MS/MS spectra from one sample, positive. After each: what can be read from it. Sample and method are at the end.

{"id": "S1", "precursor": 342.3008, "z": "1+", "productMz": [104.071, 105.074, 128.071, 154.050, 172.060, 310.274, 322.238, 323.242, 340.249, 342.301], "relInt": [100, 4, 5, 15, 7, 4, 12, 3, 18, 11], "assignment": ["C4H10NO2+", "", "C6H10NO2+", "", "", "", "", "", "", "precursor"]}
C20H40NO3+; most likely C20H39NO3 as [M+H]+. No structure assigned. Class: Carboxylic acids and derivatives. (p = 0.97). Eluted at 15.4 min.

{"id": "S2", "precursor": 362.2692, "z": "1+", "productMz": [128.071, 140.071, 154.050, 170.081, 172.060, 182.081, 194.117, 344.259, 345.262, 362.269], "relInt": [61, 16, 86, 9, 32, 16, 9, 41, 10, 100], "assignment": ["C6H10NO2+", "C7H10NO2+", "C7H8NO3+", "C8H12NO3+", "", "C9H12NO3+", "C11H16NO2+", "C22H34NO2+ (H2O lost)", "", "precursor"]}
Ion formula C22H36NO3+; adduct and structure open. (p = 0.99). Eluted at 15.4 min.

{"id": "S3", "precursor": 360.2533, "z": "1+", "productMz": [81.070, 95.086, 109.101, 128.070, 140.070, 154.050, 172.060, 182.081, 342.242, 360.253], "relInt": [24, 26, 19, 94, 18, 100, 36, 22, 46, 28], "assignment": ["C6H9+", "C7H11+", "C8H13+", "C6H10NO2+", "C7H10NO2+", "C7H8NO3+", "", "C9H12NO3+", "C22H32NO2+ (H2O lost)", "precursor"]}
C22H34NO3+; most likely C22H33NO3 as [M+H]+. No structure assigned. (p = 0.93). Eluted at 14.5 min.

{"id": "S4", "precursor": 386.3266, "z": "1+", "productMz": [83.086, 95.085, 97.102, 102.055, 104.071, 105.074, 354.300, 368.316, 369.320, 386.326], "relInt": [2, 2, 2, 3, 100, 4, 3, 41, 9, 40], "assignment": ["", "", "", "", "C4H10NO2+", "", "", "C22H42NO3+ (H2O lost)", "", "precursor"]}
Ion formula probably C22H44NO4+. (p = 0.51). Eluted at 15.1 min.

{"id": "S5", "precursor": 412.3424, "z": "1+", "productMz": [104.071, 118.086, 128.070, 154.050, 161.132, 312.196, 354.300, 394.332, 395.335, 412.343], "relInt": [100, 9, 14, 16, 8, 8, 9, 41, 9, 51], "assignment": ["C4H10NO2+", "C5H12NO2+", "C6H10NO2+", "C7H8NO3+", "C12H17+", "", "C21H40NO3+ (C3H6O lost)", "C24H44NO3+ (H2O lost)", "", "precursor"]}
Ion formula C24H46NO4+; adduct and structure open. (p = 0.99). Eluted at 15.3 min.

{"id": "S6", "precursor": 386.3269, "z": "1+", "productMz": [83.086, 97.101, 104.071, 105.074, 118.086, 324.253, 354.300, 368.316, 369.320, 386.327], "relInt": [2, 2, 100, 4, 16, 2, 5, 49, 10, 55], "assignment": ["", "", "C4H10NO2+", "", "C5H12NO2+", "", "C21H40NO3+ (CH4O lost)", "C22H42NO3+ (H2O lost)", "", "precursor"]}
Ion formula probably C22H44NO4+. (p = 0.51). Eluted at 14.9 min.

{"id": "S7", "precursor": 354.2638, "z": "1+", "productMz": [104.071, 118.086, 126.055, 128.071, 154.050, 172.061, 336.253, 352.249, 352.285, 354.264], "relInt": [100, 37, 15, 18, 71, 32, 45, 17, 34, 86], "assignment": ["C4H10NO2+", "C5H12NO2+", "C6H8NO2+", "C6H10NO2+", "C7H8NO3+", "C7H10NO4+", "C20H34NO3+ (H2O lost)", "", "", "precursor"]}
C20H36NO4+; most likely C20H35NO4 as [M+H]+. No structure assigned. (p = 0.95). Eluted at 14.9 min.

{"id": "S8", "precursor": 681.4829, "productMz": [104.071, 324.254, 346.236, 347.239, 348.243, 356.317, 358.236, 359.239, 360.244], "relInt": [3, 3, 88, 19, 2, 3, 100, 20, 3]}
No annotation. Eluted at 15.1 min.

{"id": "S9", "precursor": 384.3112, "z": "1+", "productMz": [104.071, 105.074, 128.071, 154.050, 324.253, 352.285, 353.288, 368.317, 382.295, 384.311], "relInt": [100, 4, 4, 10, 9, 30, 7, 12, 8, 37], "assignment": ["C4H10NO2+", "", "C6H10NO2+", "C7H8NO3+", "C19H34NO3+ (C3H8O lost)", "C21H38NO3+ (CH4O lost)", "", "", "", "precursor"]}
Ion formula C22H42NO4+; adduct and structure open. (p = 1.00). Eluted at 15.2 min.

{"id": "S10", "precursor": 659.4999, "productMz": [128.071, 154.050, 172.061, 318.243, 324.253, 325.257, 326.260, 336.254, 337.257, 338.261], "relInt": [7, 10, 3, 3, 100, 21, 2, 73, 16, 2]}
No confident match or formula. Eluted at 15.0 min.

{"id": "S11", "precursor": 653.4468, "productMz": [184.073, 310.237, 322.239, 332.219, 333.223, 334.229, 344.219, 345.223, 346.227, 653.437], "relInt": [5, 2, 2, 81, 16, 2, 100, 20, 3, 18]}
No annotation. Eluted at 14.4 min.

{"id": "S12", "precursor": 386.3265, "z": "1+", "productMz": [102.055, 104.071, 105.074, 148.060, 324.254, 352.285, 368.316, 369.320, 384.311, 386.326], "relInt": [5, 100, 5, 5, 7, 16, 25, 7, 23, 30], "assignment": ["C4H8NO2+", "C4H10NO2+", "", "C5H10NO4+", "C19H34NO3+ (C3H10O lost)", "C21H38NO3+ (CH6O lost)", "C22H42NO3+ (H2O lost)", "", "", "precursor"]}
Ion formula probably C22H44NO4+. (p = 0.51). Eluted at 15.2 min.

{"id": "S13", "precursor": 412.3429, "z": "1+", "productMz": [104.071, 118.086, 128.070, 154.050, 161.132, 172.060, 312.195, 354.301, 394.332, 412.342], "relInt": [100, 11, 16, 22, 12, 13, 14, 53, 25, 32], "assignment": ["C4H10NO2+", "C5H12NO2+", "C6H10NO2+", "C7H8NO3+", "C12H17+", "C7H10NO4+", "", "C21H40NO3+ (C3H6O lost)", "C24H44NO3+ (H2O lost)", "precursor"]}
Ion formula C24H46NO4+; adduct and structure open. (p = 0.99). Eluted at 15.4 min.

{"id": "S14", "precursor": 386.3275, "z": "1+", "productMz": [104.071, 118.086, 119.089, 332.208, 350.218, 354.301, 368.229, 368.315, 384.312, 386.326], "relInt": [17, 100, 6, 14, 11, 14, 18, 24, 7, 46], "assignment": ["C4H10NO2+", "C5H12NO2+", "", "", "", "C21H40NO3+ (CH4O lost)", "", "C22H42NO3+ (H2O lost)", "", "precursor"]}
Ion formula C22H44NO4+; adduct and structure open. Class: Carboxylic acids and derivatives. (p = 1.00). Eluted at 14.6 min.

{"id": "S15", "precursor": 310.2381, "z": "1+", "productMz": [81.070, 95.086, 110.060, 112.076, 124.076, 128.070, 140.070, 166.086, 292.227, 310.240], "relInt": [8, 11, 18, 8, 9, 18, 64, 36, 9, 100], "assignment": ["C6H9+", "C7H11+", "C6H8NO+", "C6H10NO+", "C7H10NO+", "C6H10NO2+", "C7H10NO2+", "C9H12NO2+", "C18H30NO2+ (H2O lost)", "precursor"]}
[M+H]+ of C18H31NO3; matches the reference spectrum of CCCCCCCCCCCC(=O)c1c(O)c(C)n(C)c1O. Chain, branch and double-bond positions are not determined. Eluted at 14.6 min.

{"id": "S16", "precursor": 322.2376, "z": "1+", "productMz": [114.055, 126.055, 128.070, 140.034, 140.071, 154.050, 172.060, 182.081, 304.227, 322.237], "relInt": [7, 8, 16, 18, 6, 40, 15, 7, 14, 100], "assignment": ["C5H8NO2+", "C6H8NO2+", "C6H10NO2+", "C6H6NO3+", "C7H10NO2+", "C7H8NO3+", "", "C9H12NO3+", "C19H30NO2+ (H2O lost)", "precursor"]}
Ion formula C19H32NO3+; adduct and structure open. (p = 0.99). Eluted at 14.6 min.

{"id": "S17", "precursor": 322.2378, "z": "1+", "productMz": [126.055, 128.070, 140.034, 140.070, 154.050, 166.086, 172.060, 182.081, 304.227, 322.238], "relInt": [9, 21, 13, 25, 41, 13, 14, 6, 12, 100], "assignment": ["C6H8NO2+", "C6H10NO2+", "C6H6NO3+", "C7H10NO2+", "C7H8NO3+", "C9H12NO2+", "", "C9H12NO3+", "C19H30NO2+ (H2O lost)", "precursor"]}
C19H32NO3+; most likely C19H31NO3 as [M+H]+. No structure assigned. (p = 0.75). Eluted at 14.7 min.

{"id": "S18", "precursor": 386.3267, "z": "1+", "productMz": [104.071, 118.086, 119.089, 352.287, 354.300, 368.316, 369.320, 370.223, 384.310, 386.326], "relInt": [47, 100, 7, 6, 12, 26, 8, 10, 11, 49], "assignment": ["C4H10NO2+", "C5H12NO2+", "", "", "C21H40NO3+ (CH4O lost)", "C22H42NO3+ (H2O lost)", "", "", "", "precursor"]}
Ion formula C22H44NO4+; adduct and structure open. Class: Carboxylic acids and derivatives. (p = 1.00). Eluted at 14.8 min.

{"id": "S19", "precursor": 386.3267, "z": "1+", "productMz": [104.070, 118.086, 119.089, 332.207, 354.301, 368.230, 368.316, 370.223, 384.312, 386.327], "relInt": [13, 100, 5, 5, 11, 5, 18, 7, 6, 40], "assignment": ["C4H10NO2+", "C5H12NO2+", "", "", "C21H40NO3+ (CH4O lost)", "", "C22H42NO3+ (H2O lost)", "", "", "precursor"]}
Ion formula C22H44NO4+; adduct and structure open. Class: Carboxylic acids and derivatives. (p = 1.00). Eluted at 14.7 min.

{"id": "S20", "precursor": 384.3113, "z": "1+", "productMz": [104.071, 128.071, 154.050, 172.061, 324.254, 352.285, 364.284, 368.317, 382.295, 384.311], "relInt": [100, 10, 17, 7, 19, 23, 7, 13, 20, 28], "assignment": ["C4H10NO2+", "C6H10NO2+", "C7H8NO3+", "C7H10NO4+", "C19H34NO3+ (C3H8O lost)", "C21H38NO3+ (CH4O lost)", "", "", "", "precursor"]}
Ion formula C22H42NO4+; adduct and structure open. (p = 1.00). Eluted at 15.3 min.

{"id": "S21", "precursor": 368.2797, "z": "1+", "productMz": [126.055, 128.071, 140.070, 154.050, 155.053, 172.060, 182.081, 350.270, 351.273, 368.280], "relInt": [8, 21, 10, 73, 6, 29, 6, 28, 6, 100], "assignment": ["C6H8NO2+", "C6H10NO2+", "C7H10NO2+", "C7H8NO3+", "", "C7H10NO4+", "C9H12NO3+", "C21H36NO3+ (H2O lost)", "", "precursor"]}
Ion formula C21H38NO4+; adduct and structure open. (p = 1.00). Eluted at 14.7 min.

{"id": "S22", "precursor": 370.2957, "z": "1+", "productMz": [104.071, 114.055, 140.034, 154.050, 310.237, 338.269, 350.218, 368.228, 368.279, 370.294], "relInt": [100, 26, 23, 22, 44, 44, 17, 16, 45, 49], "assignment": ["C4H10NO2+", "C5H8NO2+", "C6H6NO3+", "C7H8NO3+", "C18H32NO3+ (C3H8O lost)", "C20H36NO3+ (CH4O lost)", "", "", "", "precursor"]}
Ion formula C21H40NO4+; adduct and structure open. (p = 0.99). Eluted at 14.5 min.

{"id": "S23", "precursor": 384.3108, "z": "1+", "productMz": [90.055, 95.085, 104.070, 110.060, 282.278, 306.279, 307.282, 334.274, 366.300, 384.310], "relInt": [2, 2, 7, 8, 6, 11, 2, 5, 5, 100], "assignment": ["C3H8NO2+", "C7H11+", "C4H10NO2+", "C6H8NO+", "C18H36NO+", "C20H36NO+ (C2H6O3 lost)", "", "C21H36NO2+ (CH6O2 lost)", "C22H40NO3+ (H2O lost)", "precursor"]}
Ion formula C22H42NO4+; adduct and structure open. (p = 0.99). Eluted at 14.3 min.

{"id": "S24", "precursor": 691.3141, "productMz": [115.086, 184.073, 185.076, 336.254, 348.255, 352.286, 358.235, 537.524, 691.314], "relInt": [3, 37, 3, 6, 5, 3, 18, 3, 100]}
Not annotated. Eluted at 14.8 min.

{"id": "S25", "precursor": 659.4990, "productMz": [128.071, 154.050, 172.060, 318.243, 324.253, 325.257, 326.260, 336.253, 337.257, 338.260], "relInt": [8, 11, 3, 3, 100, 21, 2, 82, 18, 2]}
No confident match or formula. Eluted at 14.9 min.

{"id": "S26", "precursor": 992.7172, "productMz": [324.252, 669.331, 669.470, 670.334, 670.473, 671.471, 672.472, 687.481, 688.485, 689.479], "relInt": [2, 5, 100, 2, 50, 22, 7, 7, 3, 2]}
Unknown. Eluted at 15.1 min.

{"id": "S27", "precursor": 310.2379, "z": "1+", "productMz": [81.070, 95.086, 110.060, 112.076, 124.076, 128.070, 140.070, 166.086, 292.227, 310.240], "relInt": [8, 11, 18, 8, 9, 19, 66, 37, 10, 100], "assignment": ["C6H9+", "C7H11+", "C6H8NO+", "C6H10NO+", "C7H10NO+", "C6H10NO2+", "C7H10NO2+", "C9H12NO2+", "C18H30NO2+ (H2O lost)", "precursor"]}
C18H31NO3, [M+H]+, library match (level 2). SMILES C(C)CCCCCCCCCC(=O)c1c(O)c(C)n(C)c1O The spectrum does not place double bonds or branches. Possibly an in-source product of S22. Eluted at 14.5 min.

{"id": "S28", "precursor": 386.3268, "z": "1+", "productMz": [83.086, 95.086, 97.102, 104.071, 105.074, 121.101, 354.301, 368.316, 369.319, 386.326], "relInt": [2, 2, 2, 100, 5, 2, 3, 42, 10, 41], "assignment": ["", "", "", "C4H10NO2+", "", "", "", "C22H42NO3+ (H2O lost)", "", "precursor"]}
Ion formula probably C22H44NO4+. (p = 0.51). Eluted at 15.1 min.

{"id": "S29", "precursor": 384.3105, "z": "1+", "productMz": [104.071, 128.071, 154.050, 324.254, 346.224, 352.285, 368.317, 382.243, 382.297, 384.310], "relInt": [100, 11, 24, 32, 10, 15, 20, 12, 29, 30], "assignment": ["C4H10NO2+", "C6H10NO2+", "C7H8NO3+", "C19H34NO3+ (C3H8O lost)", "", "C21H38NO3+ (CH4O lost)", "", "", "", "precursor"]}
Ion formula C22H42NO4+; adduct and structure open. (p = 1.00). Eluted at 15.3 min.

{"id": "S30", "precursor": 354.2635, "z": "1+", "productMz": [126.054, 128.070, 140.034, 140.070, 154.050, 172.060, 336.253, 352.247, 352.285, 354.264], "relInt": [26, 21, 13, 11, 84, 34, 49, 16, 55, 100], "assignment": ["C6H8NO2+", "C6H10NO2+", "C6H6NO3+", "C7H10NO2+", "C7H8NO3+", "C7H10NO4+", "C20H34NO3+ (H2O lost)", "", "", "precursor"]}
C20H36NO4+; most likely C20H35NO4 as [M+H]+. No structure assigned. (p = 0.97). Eluted at 14.5 min.

{"id": "S31", "precursor": 368.2801, "z": "1+", "productMz": [104.070, 126.055, 128.071, 154.050, 172.060, 310.238, 332.207, 350.218, 350.269, 368.279], "relInt": [11, 10, 25, 76, 29, 12, 11, 11, 28, 100], "assignment": ["C4H10NO2+", "C6H8NO2+", "C6H10NO2+", "C7H8NO3+", "C7H10NO4+", "C18H32NO3+ (C3H6O lost)", "", "", "C21H36NO3+ (H2O lost)", "precursor"]}
Ion formula C21H38NO4+; adduct and structure open. (p = 1.00). Eluted at 14.6 min.

{"id": "S32", "precursor": 338.2692, "z": "1+", "productMz": [81.070, 95.086, 109.101, 112.076, 128.071, 140.071, 154.050, 166.086, 336.254, 338.269], "relInt": [3, 4, 5, 2, 7, 24, 4, 10, 7, 100], "assignment": ["C6H9+", "C7H11+", "C8H13+", "C6H10NO+", "C6H10NO2+", "C7H10NO2+", "C7H8NO3+", "C9H12NO2+", "", "precursor"]}
Ion formula C20H36NO3+; adduct and structure open. (p = 1.00). Eluted at 15.5 min.

{"id": "S33", "precursor": 322.2378, "z": "1+", "productMz": [114.055, 126.055, 128.071, 140.034, 140.071, 154.050, 172.060, 182.081, 304.227, 322.237], "relInt": [7, 9, 18, 21, 7, 46, 17, 6, 13, 100], "assignment": ["C5H8NO2+", "C6H8NO2+", "C6H10NO2+", "C6H6NO3+", "C7H10NO2+", "C7H8NO3+", "", "C9H12NO3+", "C19H30NO2+ (H2O lost)", "precursor"]}
Ion formula C19H32NO3+; adduct and structure open. (p = 0.99). Eluted at 14.6 min.

{"id": "S34", "precursor": 386.3270, "z": "1+", "productMz": [104.070, 118.086, 119.090, 332.207, 350.218, 354.300, 368.228, 368.316, 370.225, 386.326], "relInt": [9, 100, 5, 5, 5, 9, 7, 20, 5, 39], "assignment": ["C4H10NO2+", "C5H12NO2+", "", "", "", "C21H40NO3+ (CH4O lost)", "", "C22H42NO3+ (H2O lost)", "", "precursor"]}
Ion formula C22H44NO4+; adduct and structure open. Class: Carboxylic acids and derivatives. (p = 1.00). Eluted at 14.7 min.

{"id": "S35", "precursor": 362.2690, "z": "1+", "productMz": [126.055, 128.071, 140.071, 154.050, 166.086, 172.060, 182.081, 194.118, 344.259, 362.269], "relInt": [9, 62, 16, 89, 9, 32, 16, 9, 37, 100], "assignment": ["C6H8NO2+", "C6H10NO2+", "C7H10NO2+", "C7H8NO3+", "C9H12NO2+", "", "C9H12NO3+", "C11H16NO2+", "C22H34NO2+ (H2O lost)", "precursor"]}
Ion formula C22H36NO3+; adduct and structure open. (p = 0.99). Eluted at 15.3 min.

{"id": "S36", "precursor": 348.2534, "z": "1+", "productMz": [114.055, 126.055, 140.034, 156.066, 158.045, 168.065, 180.102, 330.243, 331.246, 348.253], "relInt": [75, 28, 100, 12, 27, 24, 13, 52, 11, 82], "assignment": ["C5H8NO2+", "C6H8NO2+", "C6H6NO3+", "C7H10NO3+", "", "C8H10NO3+", "C10H14NO2+", "C21H32NO2+ (H2O lost)", "", "precursor"]}
Ion formula C21H34NO3+; adduct and structure open. (p = 1.00). Eluted at 14.7 min.

{"id": "S37", "precursor": 338.2692, "z": "1+", "productMz": [95.086, 109.101, 126.055, 128.071, 140.071, 154.050, 166.086, 172.061, 336.254, 338.269], "relInt": [3, 3, 3, 8, 18, 8, 8, 3, 14, 100], "assignment": ["C7H11+", "C8H13+", "C6H8NO2+", "C6H10NO2+", "C7H10NO2+", "C7H8NO3+", "C9H12NO2+", "", "", "precursor"]}
Ion formula C20H36NO3+; adduct and structure open. (p = 1.00). Eluted at 15.5 min.

{"id": "S38", "precursor": 354.2638, "z": "1+", "productMz": [126.055, 128.070, 140.034, 140.070, 154.049, 172.060, 336.253, 352.246, 352.284, 354.264], "relInt": [22, 21, 10, 16, 78, 33, 52, 17, 52, 100], "assignment": ["C6H8NO2+", "C6H10NO2+", "C6H6NO3+", "C7H10NO2+", "C7H8NO3+", "C7H10NO4+", "C20H34NO3+ (H2O lost)", "", "", "precursor"]}
C20H36NO4+; most likely C20H35NO4 as [M+H]+. No structure assigned. (p = 0.97). Eluted at 14.5 min.

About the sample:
Species: Melophlus (sponge)
Extract: dichloromethane-methanol (1:1)
Method: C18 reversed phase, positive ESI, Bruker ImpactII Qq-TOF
Material: frozen sponge tissue
Setting: Guam
Project: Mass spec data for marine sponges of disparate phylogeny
